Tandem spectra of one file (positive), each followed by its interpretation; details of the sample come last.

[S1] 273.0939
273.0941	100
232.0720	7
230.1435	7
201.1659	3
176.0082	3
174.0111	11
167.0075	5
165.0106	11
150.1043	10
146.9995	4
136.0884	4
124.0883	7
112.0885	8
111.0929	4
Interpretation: Unassigned. Elutes at 7.3 min.

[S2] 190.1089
190.1087	39	C9H12N5+ (precursor)
173.0822	14	C9H9N4+ loss of NH3
163.0977	11	C8H11N4+ loss of HCN
150.1026	12	C8H12N3+ loss of CN2
150.0890	13
149.0821	100	C7H9N4+ loss of C2H3N
148.0869	42	C8H10N3+ loss of CH2N2
124.0871	15	C6H10N3+ loss of C3H2N2
122.0715	14	C6H8N3+ loss of C3H4N2
110.0716	18	C5H8N3+ loss of C4H4N2
109.0763	12	C6H9N2+ loss of C3H3N3
108.0563	16	C5H6N3+ loss of C4H6N2
107.0607	32	C6H7N2+ loss of C3H5N3
80.0501	14	C5H6N+ loss of C4H6N4
Interpretation: Composition C9H12N5+; not identified further. Confidence 0.97. Elutes at 7.4 min.

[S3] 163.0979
163.0977	100	C8H11N4+ (precursor)
148.0867	12
140.0818	11
136.0869	35	C7H10N3+ loss of HCN
124.0875	14	C6H10N3+ loss of C2HN
123.0791	27
122.0715	95	C6H8N3+ loss of C2H3N
121.0763	10	C7H9N2+ loss of CH2N2
105.0338	13
97.0765	13	C5H9N2+ loss of C3H2N2
95.0608	15	C5H7N2+ loss of C3H4N2
83.0609	18	C4H7N2+ loss of C4H4N2
82.0531	27
81.0453	35	C4H5N2+ loss of C4H6N2
Interpretation: Composition C8H11N4+; not identified further. Confidence 1.00. Elutes at 7.3 min.

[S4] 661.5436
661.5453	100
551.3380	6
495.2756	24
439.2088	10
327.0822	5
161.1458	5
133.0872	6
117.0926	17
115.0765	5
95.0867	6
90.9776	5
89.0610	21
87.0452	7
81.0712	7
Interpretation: No confident match or formula. Elutes at 7.4 min.

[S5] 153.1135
153.1132	59	C7H13N4+ (precursor)
138.1025	6
137.1071	7
136.0869	34	C7H10N3+ loss of NH3
114.1029	6	C5H12N3+ loss of C2HN
112.0873	100	C5H10N3+ loss of C2H3N
111.0919	44	C6H11N2+ loss of CH2N2
111.0799	20
110.0717	22	C5H8N3+ loss of C2H5N
109.0764	15	C6H9N2+ loss of CH4N2
97.0765	9	C5H9N2+ loss of C2H4N2
95.0608	24	C5H7N2+ loss of C2H6N2
85.0766	12	C4H9N2+ loss of C3H4N2
83.0609	6	C4H7N2+ loss of C3H6N2
Interpretation: Composition C7H13N4+; not identified further. Confidence 1.00. Elutes at 7.3 min.

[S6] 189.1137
189.1135	86	C10H13N4+ (precursor)
173.0822	14	C9H9N4+ loss of CH4
167.0066	16
163.0978	10	C8H11N4+ loss of C2H2
150.0896	17	C7H10N4+•
149.0820	100	C7H9N4+ loss of C3H4
148.0868	88	C8H10N3+ loss of C2H3N
147.0663	12	C7H7N4+ loss of C3H6
124.0871	15	C6H10N3+ loss of C4H3N
122.0715	15	C6H8N3+ loss of C4H5N
110.0717	8	C5H8N3+ loss of C5H5N
108.0563	16	C5H6N3+ loss of C5H7N
107.0608	68	C6H7N2+ loss of C4H6N2
80.0501	16	C5H6N+ loss of C5H7N3
Interpretation: Tentative composition C10H13N4+. Confidence 0.88. Elutes at 7.4 min.

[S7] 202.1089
202.1086	29	C10H12N5+ (precursor)
179.0927	10
175.0977	5	C9H11N4+ loss of HCN
163.0976	6	C8H11N4+ loss of C2HN
162.0871	9
161.0821	100	C8H9N4+ loss of C2H3N
136.0871	5	C7H10N3+ loss of C3H2N2
135.0667	6
134.0713	8	C7H8N3+ loss of C3H4N2
122.0718	4	C6H8N3+ loss of C4H4N2
121.0645	4
120.0559	15	C6H6N3+ loss of C4H6N2
93.0451	5	C5H5N2+ loss of C5H7N3
79.0297	5	C4H3N2+ loss of C6H9N3
Interpretation: Composition C10H12N5+; not identified further. Confidence 0.99. Elutes at 7.3 min.

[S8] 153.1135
153.1133	60	C7H13N4+ (precursor)
138.1024	5
137.1071	7
136.0869	34	C7H10N3+ loss of NH3
114.1029	6	C5H12N3+ loss of C2HN
112.0873	100	C5H10N3+ loss of C2H3N
111.0919	41	C6H11N2+ loss of CH2N2
111.0799	23
110.0716	22	C5H8N3+ loss of C2H5N
109.0764	14	C6H9N2+ loss of CH4N2
97.0765	10	C5H9N2+ loss of C2H4N2
95.0608	22	C5H7N2+ loss of C2H6N2
85.0766	11	C4H9N2+ loss of C3H4N2
83.0609	6	C4H7N2+ loss of C3H6N2
Interpretation: Composition C7H13N4+; not identified further. Confidence 1.00. Elutes at 7.4 min.

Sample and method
Sample origin: Homo sapiens
Mass spectrometer: Q Exactive
Preparation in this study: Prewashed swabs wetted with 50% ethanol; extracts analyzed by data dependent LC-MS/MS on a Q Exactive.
Extract: 50% ethanol swab
Material: skin and surface swab
Title: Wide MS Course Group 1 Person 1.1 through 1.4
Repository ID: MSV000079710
